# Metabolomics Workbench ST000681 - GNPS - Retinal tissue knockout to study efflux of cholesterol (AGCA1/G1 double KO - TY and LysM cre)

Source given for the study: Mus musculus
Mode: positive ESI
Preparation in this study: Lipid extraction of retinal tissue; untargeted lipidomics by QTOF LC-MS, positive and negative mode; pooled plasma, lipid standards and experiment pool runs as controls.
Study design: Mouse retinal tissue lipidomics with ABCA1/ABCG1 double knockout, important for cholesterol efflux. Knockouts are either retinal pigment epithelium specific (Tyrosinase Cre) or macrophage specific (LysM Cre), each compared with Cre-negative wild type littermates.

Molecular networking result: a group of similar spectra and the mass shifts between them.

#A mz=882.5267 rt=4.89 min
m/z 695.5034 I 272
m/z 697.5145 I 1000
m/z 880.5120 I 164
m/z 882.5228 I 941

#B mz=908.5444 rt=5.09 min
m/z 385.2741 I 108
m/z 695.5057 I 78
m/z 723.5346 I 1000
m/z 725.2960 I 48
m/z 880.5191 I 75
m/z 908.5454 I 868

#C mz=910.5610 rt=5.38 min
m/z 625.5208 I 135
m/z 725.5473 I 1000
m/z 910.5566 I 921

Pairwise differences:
B - A: 26.0177 (+C2H2)
C - B: 2.0166 (+H2)

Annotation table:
A: phosphatidylserine; PS 44:11; C50H76NO10P; [M+H]+.
B: PS 46:12, C52H78NO10P, [M+H]+; phosphatidylserine by its class-specific fragments.
C: phosphatidylserine; PS 46:11; C52H80NO10P; [M+H]+.
